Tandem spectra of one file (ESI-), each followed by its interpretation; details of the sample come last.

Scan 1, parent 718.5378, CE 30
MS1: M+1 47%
{"ms2": [[78.957,1.7],[140.010,2.4],[196.037,1.7],[269.177,1.1],[269.248,100.0,"C17H33O2-"],[466.292,3.1],[718.538,15.7,"precursor"]]}
Interpretation: phosphatidylethanolamine; PE 17:0_17:0; C39H78NO8P; [M-H]-. Eluted at 380 s.

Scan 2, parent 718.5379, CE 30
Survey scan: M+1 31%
{"ms2": [[140.011,2.1],[268.832,1.0],[269.222,1.1],[269.248,100.0,"C17H33O2-"],[466.292,1.6],[718.539,15.3,"precursor"]]}
Interpretation: Head-group and chain ions give phosphatidylethanolamine: PE 17:0_17:0, C39H78NO8P, [M-H]-. The spectrum gives chain length, not branching or attachment site. Eluted at 383 s.

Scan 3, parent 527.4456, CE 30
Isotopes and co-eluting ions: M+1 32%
{"ms2": [[81.960,0.6],[131.857,0.8],[231.173,0.6,"C16H23O-"],[257.154,3.2,"C17H21O2-"],[275.164,0.7,"C17H23O3-"],[321.335,0.6],[377.957,0.7],[527.445,100.0,"precursor"]]}
Interpretation: Likely formula C35H60O3 ([M-H]-, ion C35H59O3-). Eluted at 426 s.
Structure candidates for C35H60O3 [M-H]-, most likely first: CCCCCCCCCCCCCCCCCCOC(=O)C=Cc1cc(C(C)(C)C)c(O)c(C(C)(C)C)c1 (0.45); CCCCCCCCCCCCCCCCCCOC(=O)C=Cc1cc(C(C)(C)C)cc(C(C)(C)C)c1O (0.08); octadecyl 2-(3,5-ditert-butyl-2-hydroxyphenyl)prop-2-enoate, C=C(C(=O)OCCCCCCCCCCCCCCCCCC)c1cc(C(C)(C)C)cc(C(C)(C)C)c1O (0.04); not listed (0.43)

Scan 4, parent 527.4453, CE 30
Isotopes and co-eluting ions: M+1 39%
{"ms2": [[131.858,0.8],[131.869,0.8],[231.176,0.8],[257.155,2.3,"C17H21O2-"],[275.164,1.0,"C17H23O3-"],[304.905,0.5],[527.445,100.0,"precursor"]]}
Interpretation: Likely formula C35H60O3 ([M-H]-, ion C35H59O3-). Eluted at 431 s.
Structure candidates for C35H60O3 [M-H]-, most likely first: CCCCCCCCCCCCCCCCCCOC(=O)C=Cc1cc(C(C)(C)C)c(O)c(C(C)(C)C)c1 (0.45); CCCCCCCCCCCCCCCCCCOC(=O)C=Cc1cc(C(C)(C)C)cc(C(C)(C)C)c1O (0.08); octadecyl 2-(3,5-ditert-butyl-2-hydroxyphenyl)prop-2-enoate, C=C(C(=O)OCCCCCCCCCCCCCCCCCC)c1cc(C(C)(C)C)cc(C(C)(C)C)c1O (0.04); not listed (0.43)

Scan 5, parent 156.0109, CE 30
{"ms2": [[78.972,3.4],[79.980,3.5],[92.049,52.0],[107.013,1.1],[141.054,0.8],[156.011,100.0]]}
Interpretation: No confident match or formula. Eluted at 492 s.

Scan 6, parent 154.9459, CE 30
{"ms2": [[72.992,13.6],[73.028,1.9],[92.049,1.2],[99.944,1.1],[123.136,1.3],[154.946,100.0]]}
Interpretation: Not annotated. Eluted at 544 s.

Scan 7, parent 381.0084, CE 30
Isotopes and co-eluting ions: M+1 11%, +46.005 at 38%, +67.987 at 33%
{"ms2": [[87.048,2.0],[174.992,13.6,"C2H7O7S-"],[217.002,100.0,"C4H9O8S-"],[217.027,2.5],[217.039,7.0]]}
Interpretation: Formula C8H12F2N2O11S ([M-H]-), rings plus double bonds: 3. No structure assigned. Eluted at 631 s.

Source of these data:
Organism or sample type: Homo sapiens
MS platform: Thermo Q Exactive Plus Orbitrap
Preparation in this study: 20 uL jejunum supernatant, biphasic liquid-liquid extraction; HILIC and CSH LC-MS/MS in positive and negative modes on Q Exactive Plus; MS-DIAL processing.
Method: CSH, negative mode
Material: jejunum lumen supernatant
Time: time point 20
Run details: factor: Time point 20
Data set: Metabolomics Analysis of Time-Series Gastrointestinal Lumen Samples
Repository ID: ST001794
